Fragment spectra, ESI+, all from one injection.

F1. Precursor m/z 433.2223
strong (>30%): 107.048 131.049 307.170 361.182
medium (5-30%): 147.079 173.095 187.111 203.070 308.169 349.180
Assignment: Likely formula C24H32O7 ([M+H]+, ion C24H33O7+). Observed at 204 s.
Fragment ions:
  307.170 C21H23O2+
  203.070 C12H11O3+
  187.111 C13H15O+
  173.095 C12H13O+
  131.049 C9H7O+
  107.048 C7H7O+

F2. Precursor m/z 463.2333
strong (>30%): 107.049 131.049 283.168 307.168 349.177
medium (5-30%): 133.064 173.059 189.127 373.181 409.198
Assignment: Likely formula C25H34O8 ([M+H]+, ion C25H35O8+). Observed at 205 s.
Fragment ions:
  283.168 C19H23O2+
  189.127 C13H17O+
  173.059 C11H9O2+
  133.064 C9H9O+
  131.049 C9H7O+
  107.049 C7H7O+
Candidates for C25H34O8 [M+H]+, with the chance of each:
  OCC1OC(OC(CCCCc2ccc(O)cc2)CCc2ccc(O)cc2)C(O)C(O)C1O (10%)
  none of these (90%)

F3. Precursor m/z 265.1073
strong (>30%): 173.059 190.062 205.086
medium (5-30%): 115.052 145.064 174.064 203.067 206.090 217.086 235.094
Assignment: Composition C14H17O5+; not identified further. Observed at 206 s.
Fragment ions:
  217.086 C13H13O3+ (CH4O2 lost)
  205.086 C12H13O3+ (C2H4O2 lost)
  190.062 C11H10O3+•
  173.059 C11H9O2+ (C3H8O3 lost)
  145.064 C10H9O+

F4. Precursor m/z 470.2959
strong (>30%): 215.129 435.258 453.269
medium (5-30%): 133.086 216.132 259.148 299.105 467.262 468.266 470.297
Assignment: Composition C21H44NO10+; not identified further. Observed at 212 s.
Fragment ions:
  470.297 C21H44NO10+ precursor
  453.269 C21H41O10+ (NH3 lost)
  435.258 C21H39O9+ (H2O + NH3 lost)
  215.129 C14H17NO+•
  133.086 C6H13O3+

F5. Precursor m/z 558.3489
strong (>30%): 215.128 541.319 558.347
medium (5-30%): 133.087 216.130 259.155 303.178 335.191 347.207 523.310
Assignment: Likely formula C25H48O12 ([M+NH4]+, ion C25H52NO12+). Observed at 218 s.
Fragment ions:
  558.347 C25H52NO12+ precursor
  541.319 C25H49O12+ (NH3 lost)
  523.310 C25H47O11+ (H2O + NH3 lost)
  259.155 C16H21NO2+•
  215.128 C11H19O4+
Candidates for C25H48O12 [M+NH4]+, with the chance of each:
  O=C(O)CCCCCCCC(=O)OCCOCCOCCOCCOCCOCCOCCOCCO (in silico) (15%)
  O=C(CCCCCCCC(=O)OCCOCCOCCOCCO)OCCOCCOCCOCCO (in silico) (6%)
  none of these (79%)

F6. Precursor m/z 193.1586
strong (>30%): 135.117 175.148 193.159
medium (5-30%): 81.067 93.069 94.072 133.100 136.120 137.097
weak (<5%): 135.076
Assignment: Composition C13H21O+; not identified further. Observed at 219 s.
Fragment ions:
  193.159 C13H21O+ precursor
  175.148 C13H19+ (H2O lost)
  135.117 C10H15+ (C3H6O lost)
  133.100 C10H13+ (C3H8O lost)
  93.069 C7H9+
Candidates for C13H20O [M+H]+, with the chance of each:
  Ionone, CC(=O)C=CC1C(C)=CCCC1(C)C (44%)
  1-(3-methyl-6-prop-1-en-2-ylcyclohex-2-en-1-yl)propan-2-one, C=C(C)C1CCC(C)=CC1CC(C)=O (5%)
  none of these (51%)

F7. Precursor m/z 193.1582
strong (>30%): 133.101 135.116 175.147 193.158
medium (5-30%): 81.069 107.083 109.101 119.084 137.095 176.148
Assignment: Composition C13H21O+; not identified further. Observed at 221 s.
Fragment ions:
  193.158 C13H21O+ precursor
  175.147 C13H19+ (H2O lost)
  137.095 C9H13O+ (C4H8 lost)
  135.116 C10H15+ (C3H6O lost)
  133.101 C10H13+ (C3H8O lost)
  119.084 C9H11+ (C4H10O lost)
  109.101 C8H13+ (C5H8O lost)
  81.069 C6H9+
Candidates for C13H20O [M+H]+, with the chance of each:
  Ionone, CC(=O)C=CC1C(C)=CCCC1(C)C (44%)
  1-(3-methyl-6-prop-1-en-2-ylcyclohex-2-en-1-yl)propan-2-one, C=C(C)C1CCC(C)=CC1CC(C)=O (5%)
  none of these (51%)

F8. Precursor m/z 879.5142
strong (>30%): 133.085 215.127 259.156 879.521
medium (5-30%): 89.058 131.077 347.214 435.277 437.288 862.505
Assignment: No confident match or formula. Observed at 226 s.

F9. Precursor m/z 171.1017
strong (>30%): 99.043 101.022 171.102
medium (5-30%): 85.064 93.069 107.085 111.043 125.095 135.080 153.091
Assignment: Composition C9H15O3+; not identified further. Observed at 229 s.
Fragment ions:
  171.102 C9H15O3+ precursor
  153.091 C9H13O2+ (H2O lost)
  135.080 C9H11O+ (2 H2O lost)
  125.095 C8H13O+ (CH2O2 lost)
  111.043 C6H7O2+ (C3H8O lost)
  107.085 C8H11+ (CH2O2 + H2O lost)
  101.022 C4H5O3+ (C5H10 lost)
  99.043 C5H7O2+ (C4H8O lost)
  93.069 C7H9+ (C2H6O3 lost)
  85.064 C5H9O+ (C4H6O2 lost)

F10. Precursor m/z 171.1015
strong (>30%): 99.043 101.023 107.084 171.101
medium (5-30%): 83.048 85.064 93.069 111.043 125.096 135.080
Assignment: Likely formula C9H14O3 ([M+H]+, ion C9H15O3+). Observed at 230 s.
Fragment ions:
  171.101 C9H15O3+ precursor
  135.080 C9H11O+ (2 H2O lost)
  125.096 C8H13O+ (CH2O2 lost)
  111.043 C6H7O2+ (C3H8O lost)
  107.084 C8H11+ (CH2O2 + H2O lost)
  101.023 C4H5O3+ (C5H10 lost)
  99.043 C5H7O2+ (C4H8O lost)
  93.069 C7H9+ (C2H6O3 lost)
  85.064 C5H9O+ (C4H6O2 lost)

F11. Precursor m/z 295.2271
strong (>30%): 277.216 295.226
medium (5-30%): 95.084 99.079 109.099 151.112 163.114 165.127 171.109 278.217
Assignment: Composition C18H31O3+; not identified further. Observed at 237 s.
Fragment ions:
  295.226 C18H31O3+ precursor
  277.216 C18H29O2+ (H2O lost)
  165.127 C11H17O+
  151.112 C10H15O+
  99.079 C6H11O+

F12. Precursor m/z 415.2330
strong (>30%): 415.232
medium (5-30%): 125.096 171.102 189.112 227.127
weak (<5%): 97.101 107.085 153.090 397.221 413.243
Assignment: Composition C21H35O8+; not identified further. Observed at 245 s.
Fragment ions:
  415.232 C21H35O8+ precursor
  397.221 C21H33O7+ (H2O lost)
  227.127 C12H19O4+
  189.112 C9H17O4+
  171.102 C9H15O3+
  153.090 C9H13O2+
  125.096 C8H13O+
  107.085 C8H11+
  97.101 C7H13+

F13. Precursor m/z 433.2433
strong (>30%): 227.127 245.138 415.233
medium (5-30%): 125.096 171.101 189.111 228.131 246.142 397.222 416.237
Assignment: Ion formula probably C21H37O9+. Observed at 245 s.
Fragment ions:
  415.233 C21H35O8+ (H2O lost)
  397.222 C21H33O7+ (2 H2O lost)
  245.138 C12H21O5+
  227.127 C12H19O4+
  189.111 C9H17O4+
  171.101 C9H15O3+
  125.096 C8H13O+

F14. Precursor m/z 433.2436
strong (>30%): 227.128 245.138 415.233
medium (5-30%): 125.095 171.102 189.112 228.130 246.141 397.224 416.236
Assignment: Ion formula probably C21H37O9+. Observed at 246 s.
Fragment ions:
  415.233 C21H35O8+ (H2O lost)
  245.138 C12H21O5+
  227.128 C12H19O4+
  189.112 C9H17O4+
  171.102 C9H15O3+
  125.095 C8H13O+

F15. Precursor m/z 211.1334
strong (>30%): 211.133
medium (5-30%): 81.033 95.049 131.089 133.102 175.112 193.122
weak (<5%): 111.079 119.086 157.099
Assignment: Composition C12H19O3+; not identified further. Observed at 255 s.
Fragment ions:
  211.133 C12H19O3+ precursor
  193.122 C12H17O2+ (H2O lost)
  175.112 C12H15O+ (2 H2O lost)
  119.086 C9H11+ (C3H8O3 lost)
  95.049 C6H7O+
  81.033 C5H5O+
Candidates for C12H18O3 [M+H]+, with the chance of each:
  Jasmonic acid, CCC=CCC1C(=O)CCC1CC(=O)O (26%)
  none of these (74%)

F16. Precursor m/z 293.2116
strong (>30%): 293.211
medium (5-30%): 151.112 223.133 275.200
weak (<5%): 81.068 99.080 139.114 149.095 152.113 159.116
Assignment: Composition C18H29O3+; not identified further. Observed at 325 s.
Fragment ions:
  293.211 C18H29O3+ precursor
  275.200 C18H27O2+ (H2O lost)
  223.133 C13H19O3+ (C5H10 lost)
  159.116 C12H15+
  151.112 C10H15O+
  149.095 C10H13O+
  99.080 C6H11O+
Candidates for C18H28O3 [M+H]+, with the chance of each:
  12,13(S)-EOTrE, CCC=CCC1OC1=CC=CCCCCCCCC(=O)O (10%)
  Mueggelone, CCC=CCC1OC1C=CC1CCCCCCCC(=O)O1 (7%)
  none of these (83%)

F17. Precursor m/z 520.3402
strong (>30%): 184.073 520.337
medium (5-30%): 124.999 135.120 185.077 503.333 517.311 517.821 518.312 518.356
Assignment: lysophosphatidylcholine; LPC 18:2; C26H50NO7P; [M+H]+. Observed at 339 s.
Fragment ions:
  520.337 C26H51NO7P+ precursor
  184.073 C5H15NO4P+
  124.999 C2H6O4P+

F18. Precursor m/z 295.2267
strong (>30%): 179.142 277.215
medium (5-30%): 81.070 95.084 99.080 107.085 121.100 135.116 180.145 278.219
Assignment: C18H30O3, seen as [M+H]+: FA 18:3;O. Belongs to fatty acid. Observed at 349 s.
Fragment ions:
  277.215 C18H29O2+ (H2O lost)
  179.142 C12H19O+
  135.116 C10H15+
  107.085 C8H11+
  99.080 C6H11O+
  95.084 C7H11+
  81.070 C6H9+

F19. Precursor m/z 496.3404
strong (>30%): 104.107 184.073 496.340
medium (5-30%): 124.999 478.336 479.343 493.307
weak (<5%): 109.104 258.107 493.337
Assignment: [M+H]+ of LPC 16:0, C24H50NO7P (rule-based lipid annotation). Observed at 366 s.
Fragment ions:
  496.340 C24H51NO7P+ precursor
  184.073 C5H15NO4P+
  124.999 C2H6O4P+
  104.107 C5H14NO+

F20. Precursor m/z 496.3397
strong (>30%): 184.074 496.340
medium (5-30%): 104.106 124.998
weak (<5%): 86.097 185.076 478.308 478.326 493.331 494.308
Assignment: [M+H]+ of LPC 16:0, C24H50NO7P (rule-based lipid annotation). Observed at 371 s.
Fragment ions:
  496.340 C24H51NO7P+ precursor
  478.326 C24H49NO6P+ (H2O lost)
  184.074 C5H15NO4P+
  104.106 C5H14NO+

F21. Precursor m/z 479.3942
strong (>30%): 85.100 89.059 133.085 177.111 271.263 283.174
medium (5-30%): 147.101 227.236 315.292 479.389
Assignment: Likely formula C26H54O7 ([M+H]+, ion C26H55O7+). Likely class: Organooxygen compounds. Observed at 419 s.
Fragment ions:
  479.389 C26H55O7+ precursor
  283.174 C12H27O7+
  271.263 C17H35O2+
  227.236 C15H31O+
  147.101 C7H15O3+
  85.100 C6H13+
Candidates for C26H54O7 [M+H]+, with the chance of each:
  3,6,9,12,15,18-Hexaoxadotriacontan-1-ol, CCCCCCCCCCCCCCOCCOCCOCCOCCOCCOCCO (26%)
  CCCCCCCCCCCCCOCCOCCOCCOCCOCCOCCOC (8%)
  none of these (66%)

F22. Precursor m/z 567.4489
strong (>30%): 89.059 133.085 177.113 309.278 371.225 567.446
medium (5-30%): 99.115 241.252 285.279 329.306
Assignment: Likely formula C30H62O9 ([M+H]+, ion C30H63O9+). Likely class: Organooxygen compounds. Observed at 423 s.
Fragment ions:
  567.446 C30H63O9+ precursor
  371.225 C16H35O9+
  309.278 C20H37O2+
  285.279 C18H37O2+
  241.252 C16H33O+
  133.085 C6H13O3+
  89.059 C4H9O2+
Candidates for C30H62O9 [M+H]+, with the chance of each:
  CCCCCCCCCCCCCCOCCOCCOCCOCCOCCOCCOCCOCCO (49%)
  none of these (51%)

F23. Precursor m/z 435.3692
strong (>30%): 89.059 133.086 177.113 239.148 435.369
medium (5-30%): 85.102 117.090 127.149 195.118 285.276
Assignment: Likely formula C24H50O6 ([M+H]+, ion C24H51O6+). Likely class: Organooxygen compounds. Observed at 427 s.
Fragment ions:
  435.369 C24H51O6+ precursor
  239.148 C10H23O6+
  117.090 C6H13O2+
  85.102 C6H13+
Candidates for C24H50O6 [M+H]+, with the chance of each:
  CCCCCCCCCCCCCCOCCOCCOCCOCCOCCO (47%)
  none of these (53%)

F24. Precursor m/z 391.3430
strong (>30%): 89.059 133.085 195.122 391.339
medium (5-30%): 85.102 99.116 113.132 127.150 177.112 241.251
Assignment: Likely formula C22H46O5 ([M+H]+, ion C22H47O5+). Likely class: Organooxygen compounds. Observed at 428 s.
Fragment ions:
  391.339 C22H47O5+ precursor
  241.251 C16H33O+
  195.122 C8H19O5+
  113.132 C8H17+
  85.102 C6H13+
Candidates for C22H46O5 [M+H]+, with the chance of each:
  2-[2-[2-(2-tetradecoxyethoxy)ethoxy]ethoxy]ethanol, CCCCCCCCCCCCCCOCCOCCOCCOCCO (48%)
  none of these (52%)

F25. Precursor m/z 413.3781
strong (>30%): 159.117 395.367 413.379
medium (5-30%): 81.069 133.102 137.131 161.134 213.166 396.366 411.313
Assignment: Composition C29H49O+; not identified further. Likely class: Steroids and steroid derivatives. Observed at 461 s.
Fragment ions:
  413.379 C29H49O+ precursor
  395.367 C29H47+ (H2O lost)
  159.117 C12H15+
  137.131 C10H17+
  81.069 C6H9+
Candidates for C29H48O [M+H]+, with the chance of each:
  CCC(CCC(C)C1CCC2C3CC=C4CCCC(O)C4(C)C3CCC12C)=C(C)C (8%)
  CC(C)C(C)C1CC1C(C)C1CCC2C3CC=C4CC(O)CCC4(C)C3CCC12C (4%)
  none of these (88%)

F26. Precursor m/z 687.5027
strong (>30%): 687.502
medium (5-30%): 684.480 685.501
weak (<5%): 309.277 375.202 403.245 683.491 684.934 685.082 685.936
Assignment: No confident match or formula. Observed at 504 s.

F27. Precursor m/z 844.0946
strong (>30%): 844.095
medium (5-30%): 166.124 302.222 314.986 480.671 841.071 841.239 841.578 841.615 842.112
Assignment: Unknown. Observed at 585 s.

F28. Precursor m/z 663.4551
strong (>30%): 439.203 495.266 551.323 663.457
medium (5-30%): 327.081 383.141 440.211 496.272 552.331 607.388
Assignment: Putatively Tris(2,4-di-tert-butylphenyl)phosphate (C42H63O4P, [M+H]+): CC(C)(C)c1ccc(OP(=O)(Oc2ccc(C(C)(C)C)cc2C(C)(C)C)Oc2ccc(C(C)(C)C)cc2C(C)(C)C)c(C(C)(C)C)c1. (Organic acids and derivatives > Organic phosphoric acids and derivatives). Observed at 601 s.
Fragment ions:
  663.457 C42H64O4P+ precursor
  607.388 C38H56O4P+ (C4H8 lost)
  496.272 C30H41O4P+•
  495.266 C30H40O4P+
  440.211 C26H33O4P+•
  439.203 C26H32O4P+
